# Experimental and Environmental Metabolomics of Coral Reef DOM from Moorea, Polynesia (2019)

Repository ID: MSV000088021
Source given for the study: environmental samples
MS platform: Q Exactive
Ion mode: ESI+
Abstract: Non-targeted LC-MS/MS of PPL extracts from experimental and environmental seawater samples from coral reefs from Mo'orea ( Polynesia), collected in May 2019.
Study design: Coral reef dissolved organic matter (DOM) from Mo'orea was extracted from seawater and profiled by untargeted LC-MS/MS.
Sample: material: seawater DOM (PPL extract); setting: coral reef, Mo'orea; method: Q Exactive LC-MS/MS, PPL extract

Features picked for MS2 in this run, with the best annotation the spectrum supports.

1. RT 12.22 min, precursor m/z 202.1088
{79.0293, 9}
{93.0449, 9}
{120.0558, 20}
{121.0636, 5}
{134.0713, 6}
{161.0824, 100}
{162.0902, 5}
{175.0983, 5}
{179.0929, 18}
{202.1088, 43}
The ion is C10H12N5+. Estimated probability 0.99.

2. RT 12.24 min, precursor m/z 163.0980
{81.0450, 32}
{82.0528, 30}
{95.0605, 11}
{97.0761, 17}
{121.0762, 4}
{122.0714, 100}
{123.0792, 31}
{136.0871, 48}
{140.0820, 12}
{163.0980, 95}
The ion is C8H11N4+. Estimated probability 1.00.

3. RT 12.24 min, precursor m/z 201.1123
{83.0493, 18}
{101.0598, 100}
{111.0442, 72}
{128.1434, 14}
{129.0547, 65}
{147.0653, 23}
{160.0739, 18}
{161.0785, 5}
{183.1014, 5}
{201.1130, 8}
The ion is C10H17O4+. Possibly formed in the source. Estimated probability 1.00.

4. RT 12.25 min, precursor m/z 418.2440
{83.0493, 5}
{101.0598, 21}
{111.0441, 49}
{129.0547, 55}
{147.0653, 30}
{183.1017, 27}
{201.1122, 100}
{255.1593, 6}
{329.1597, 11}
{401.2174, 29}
C20H32O8, [M+NH4]+: (AA-BD)2 cylic or an isomer (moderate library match). O=C1CCCCC(=O)OCCCCOC(=O)CCCCC(=O)OCCCCO1

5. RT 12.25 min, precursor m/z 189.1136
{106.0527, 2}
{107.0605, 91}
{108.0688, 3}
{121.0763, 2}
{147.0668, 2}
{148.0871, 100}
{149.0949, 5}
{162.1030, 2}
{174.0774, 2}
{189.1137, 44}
Main product ions: 148.0871 C8H10N3+, 107.0605 C6H7N2+. The ion is C10H13N4+. Estimated probability 0.99.

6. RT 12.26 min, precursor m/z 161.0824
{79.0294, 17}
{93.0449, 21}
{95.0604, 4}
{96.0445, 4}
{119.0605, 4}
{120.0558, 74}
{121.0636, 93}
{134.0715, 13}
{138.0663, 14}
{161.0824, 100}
The ion is C8H9N4+. Estimated probability 1.00.

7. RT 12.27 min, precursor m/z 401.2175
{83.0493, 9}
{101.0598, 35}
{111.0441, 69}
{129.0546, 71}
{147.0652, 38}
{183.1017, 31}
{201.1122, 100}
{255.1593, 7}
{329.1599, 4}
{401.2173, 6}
The ion is C20H33O8+. Estimated probability 1.00.

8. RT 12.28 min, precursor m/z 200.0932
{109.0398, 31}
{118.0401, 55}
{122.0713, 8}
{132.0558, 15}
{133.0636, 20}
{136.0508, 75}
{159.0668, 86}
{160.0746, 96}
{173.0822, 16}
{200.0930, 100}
Fragments: 173.0822 C9H9N4+, 159.0668 C8H7N4+, 132.0558 C7H6N3+, 122.0713 C6H8N3+, 118.0401 C6H4N3+. The ion is C10H10N5+. Estimated probability 0.93.

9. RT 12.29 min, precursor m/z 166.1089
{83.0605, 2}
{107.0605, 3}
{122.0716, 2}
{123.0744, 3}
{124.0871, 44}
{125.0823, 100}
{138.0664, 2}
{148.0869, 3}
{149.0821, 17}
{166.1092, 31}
The ion is C7H12N5+. Estimated probability 1.00.

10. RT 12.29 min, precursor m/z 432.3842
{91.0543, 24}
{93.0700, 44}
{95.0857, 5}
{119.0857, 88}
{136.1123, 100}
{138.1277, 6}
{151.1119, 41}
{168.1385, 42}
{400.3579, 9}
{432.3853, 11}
The ion is C28H50NO2+. Estimated probability 1.00.

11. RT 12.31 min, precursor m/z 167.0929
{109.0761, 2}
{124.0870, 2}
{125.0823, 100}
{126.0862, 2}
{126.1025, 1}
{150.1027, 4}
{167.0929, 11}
Likely formula C7H10N4O ([M+H]+, ion C7H11N4O+). Class: Organonitrogen compounds. Estimated probability 0.95.
Structure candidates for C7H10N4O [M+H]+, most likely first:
  CC(=O)Nc1nc(C)nc(C)n1 (in silico), p=6%
  CC(=O)Nc1nnc(C)c(C)n1 (in silico), p=5%
  N-[6-(methylamino)pyrimidin-4-yl]acetamide, CNc1cc(NC(C)=O)ncn1, p=4%
  other, p=85%

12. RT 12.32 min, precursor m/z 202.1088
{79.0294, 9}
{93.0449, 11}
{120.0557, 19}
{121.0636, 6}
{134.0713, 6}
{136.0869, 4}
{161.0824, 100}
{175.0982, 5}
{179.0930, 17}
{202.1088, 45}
The ion is C10H12N5+. Estimated probability 0.99.

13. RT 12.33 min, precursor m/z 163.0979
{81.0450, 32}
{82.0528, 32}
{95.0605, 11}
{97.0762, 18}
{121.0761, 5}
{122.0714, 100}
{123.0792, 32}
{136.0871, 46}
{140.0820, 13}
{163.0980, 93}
Main product ions: 136.0871 C7H10N3+, 122.0714 C6H8N3+, 81.0450 C4H5N2+. The ion is C8H11N4+. Estimated probability 1.00.

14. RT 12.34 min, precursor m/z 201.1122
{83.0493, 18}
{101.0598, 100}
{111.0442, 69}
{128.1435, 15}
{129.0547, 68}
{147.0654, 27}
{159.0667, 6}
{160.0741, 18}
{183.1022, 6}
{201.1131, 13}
The ion is C10H17O4+. Possibly formed in the source. Estimated probability 1.00.

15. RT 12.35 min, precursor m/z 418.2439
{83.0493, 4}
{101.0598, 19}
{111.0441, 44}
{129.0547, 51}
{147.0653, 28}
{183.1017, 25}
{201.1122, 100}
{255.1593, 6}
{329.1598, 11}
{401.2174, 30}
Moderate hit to (AA-BD)2 cylic, O=C1CCCCC(=O)OCCCCOC(=O)CCCCC(=O)OCCCCO1; C20H32O8 as [M+NH4]+. The formula is firmer than the structure.

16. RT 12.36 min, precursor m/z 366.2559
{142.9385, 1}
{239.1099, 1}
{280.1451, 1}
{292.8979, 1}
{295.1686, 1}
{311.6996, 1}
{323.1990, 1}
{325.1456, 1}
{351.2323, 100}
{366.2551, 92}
Not annotated.

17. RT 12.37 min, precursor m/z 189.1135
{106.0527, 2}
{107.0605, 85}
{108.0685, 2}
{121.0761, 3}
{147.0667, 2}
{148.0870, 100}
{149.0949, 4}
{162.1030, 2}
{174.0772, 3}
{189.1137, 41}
The ion is C10H13N4+. Estimated probability 0.99.

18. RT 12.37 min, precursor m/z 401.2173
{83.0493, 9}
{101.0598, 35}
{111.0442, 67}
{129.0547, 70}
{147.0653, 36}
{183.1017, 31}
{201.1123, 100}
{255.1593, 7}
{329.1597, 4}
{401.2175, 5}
The ion is C20H33O8+. Class: Carboxylic acids and derivatives. Estimated probability 1.00.

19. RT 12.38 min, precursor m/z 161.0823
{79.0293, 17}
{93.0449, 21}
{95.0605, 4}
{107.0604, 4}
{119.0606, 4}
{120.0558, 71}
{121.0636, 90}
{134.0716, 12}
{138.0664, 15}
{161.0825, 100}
The ion is C8H9N4+. Estimated probability 1.00.

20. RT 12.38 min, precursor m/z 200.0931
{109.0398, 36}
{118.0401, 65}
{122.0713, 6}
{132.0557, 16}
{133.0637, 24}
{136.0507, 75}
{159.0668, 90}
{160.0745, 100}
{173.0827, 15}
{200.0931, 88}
Fragments: 173.0827 C9H9N4+, 159.0668 C8H7N4+, 132.0557 C7H6N3+, 122.0713 C6H8N3+, 118.0401 C6H4N3+. The ion is C10H10N5+. Estimated probability 0.93.

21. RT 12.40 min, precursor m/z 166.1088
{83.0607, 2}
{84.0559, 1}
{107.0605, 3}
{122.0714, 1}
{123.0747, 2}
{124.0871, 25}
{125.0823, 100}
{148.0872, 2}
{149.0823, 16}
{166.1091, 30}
The ion is C7H12N5+. Estimated probability 1.00.

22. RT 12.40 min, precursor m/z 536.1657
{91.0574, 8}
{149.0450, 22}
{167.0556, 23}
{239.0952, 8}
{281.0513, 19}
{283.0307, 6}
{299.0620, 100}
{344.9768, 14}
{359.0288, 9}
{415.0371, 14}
Unassigned.

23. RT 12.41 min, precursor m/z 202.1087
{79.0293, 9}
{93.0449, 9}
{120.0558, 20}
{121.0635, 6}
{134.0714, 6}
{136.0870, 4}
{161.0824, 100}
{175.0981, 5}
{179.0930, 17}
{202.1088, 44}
The ion is C10H12N5+. Estimated probability 0.99.

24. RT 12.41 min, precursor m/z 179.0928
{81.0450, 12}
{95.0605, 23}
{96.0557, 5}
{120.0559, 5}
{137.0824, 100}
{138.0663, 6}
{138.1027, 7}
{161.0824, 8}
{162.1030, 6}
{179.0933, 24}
The ion is C8H11N4O+. Estimated probability 0.96.

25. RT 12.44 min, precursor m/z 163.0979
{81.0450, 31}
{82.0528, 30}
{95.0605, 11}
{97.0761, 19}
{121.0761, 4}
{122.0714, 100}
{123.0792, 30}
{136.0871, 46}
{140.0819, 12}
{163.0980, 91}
The ion is C8H11N4+. Estimated probability 1.00.

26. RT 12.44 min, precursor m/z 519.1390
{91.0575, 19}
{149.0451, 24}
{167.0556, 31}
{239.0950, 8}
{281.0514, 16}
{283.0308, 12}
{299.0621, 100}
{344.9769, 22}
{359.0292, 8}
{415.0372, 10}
Not annotated.

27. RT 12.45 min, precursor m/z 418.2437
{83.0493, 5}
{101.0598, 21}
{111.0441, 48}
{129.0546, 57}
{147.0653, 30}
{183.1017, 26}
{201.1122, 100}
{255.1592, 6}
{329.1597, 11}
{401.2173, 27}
C20H32O8, [M+NH4]+: (AA-BD)2 cylic or an isomer (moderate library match). O=C1CCCCC(=O)OCCCCOC(=O)CCCCC(=O)OCCCCO1

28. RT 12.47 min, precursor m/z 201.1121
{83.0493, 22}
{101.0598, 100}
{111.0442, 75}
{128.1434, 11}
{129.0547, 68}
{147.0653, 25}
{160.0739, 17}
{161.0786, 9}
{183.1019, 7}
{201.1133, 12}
The ion is C10H17O4+. Possibly formed in the source. Estimated probability 1.00.

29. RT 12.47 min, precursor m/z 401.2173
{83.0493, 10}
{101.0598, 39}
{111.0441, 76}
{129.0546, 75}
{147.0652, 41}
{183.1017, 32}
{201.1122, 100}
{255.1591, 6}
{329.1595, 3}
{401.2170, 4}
Fragment formulas: 201.1122 C10H17O4+, 147.0652 C6H11O4+, 129.0546 C6H9O3+, 111.0441 C6H7O2+. The ion is C20H33O8+. Estimated probability 1.00.

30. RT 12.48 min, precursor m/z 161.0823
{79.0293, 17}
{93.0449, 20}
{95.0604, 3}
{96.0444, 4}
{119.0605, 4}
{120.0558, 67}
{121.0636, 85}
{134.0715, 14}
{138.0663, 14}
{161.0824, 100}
The ion is C8H9N4+. Estimated probability 1.00.

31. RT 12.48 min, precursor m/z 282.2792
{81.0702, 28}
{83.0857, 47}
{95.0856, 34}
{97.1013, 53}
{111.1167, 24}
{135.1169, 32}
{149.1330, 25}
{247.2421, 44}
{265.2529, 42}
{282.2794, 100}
The precursor loses H3N (ammonia) to 265.2529. Lipid FA 18:1 amide (C18H35NO, [M+H]+), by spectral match. Double-bond position and branching are not determined.

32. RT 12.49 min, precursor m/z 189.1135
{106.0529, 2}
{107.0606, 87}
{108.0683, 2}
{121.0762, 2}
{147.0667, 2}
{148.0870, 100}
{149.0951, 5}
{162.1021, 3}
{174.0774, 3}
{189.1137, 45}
The ion is C10H13N4+. Estimated probability 0.99.

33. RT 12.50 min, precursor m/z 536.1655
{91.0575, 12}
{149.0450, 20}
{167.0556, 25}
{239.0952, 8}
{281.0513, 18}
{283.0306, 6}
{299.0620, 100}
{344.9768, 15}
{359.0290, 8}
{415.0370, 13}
Not annotated.

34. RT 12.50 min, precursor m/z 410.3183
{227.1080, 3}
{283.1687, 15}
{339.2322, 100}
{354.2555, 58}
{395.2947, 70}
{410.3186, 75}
No confident match or formula.

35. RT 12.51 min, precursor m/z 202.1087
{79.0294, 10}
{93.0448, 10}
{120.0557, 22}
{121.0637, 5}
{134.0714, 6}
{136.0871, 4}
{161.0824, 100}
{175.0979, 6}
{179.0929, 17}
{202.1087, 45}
Fragment formulas: 161.0824 C8H9N4+, 120.0557 C6H6N3+, 93.0448 C5H5N2+. The ion is C10H12N5+. Estimated probability 0.99.

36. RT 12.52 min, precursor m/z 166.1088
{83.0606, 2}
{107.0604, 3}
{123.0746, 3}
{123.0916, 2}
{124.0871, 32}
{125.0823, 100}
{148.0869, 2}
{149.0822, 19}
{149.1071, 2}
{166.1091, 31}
Main product ions: 149.0822 C7H9N4+, 125.0823 C5H9N4+, 124.0871 C6H10N3+. The ion is C7H12N5+. Estimated probability 1.00.

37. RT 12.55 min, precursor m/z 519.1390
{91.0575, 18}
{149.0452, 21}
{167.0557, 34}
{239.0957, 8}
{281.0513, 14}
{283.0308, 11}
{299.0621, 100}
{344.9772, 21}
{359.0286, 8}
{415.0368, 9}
No annotation.

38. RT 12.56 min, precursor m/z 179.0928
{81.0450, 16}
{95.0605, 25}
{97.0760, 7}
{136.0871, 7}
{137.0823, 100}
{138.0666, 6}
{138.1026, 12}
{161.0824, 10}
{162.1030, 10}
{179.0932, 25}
Fragment formulas: 137.0823 C6H9N4+, 95.0605 C5H7N2+. The ion is C8H11N4O+. Estimated probability 0.96.
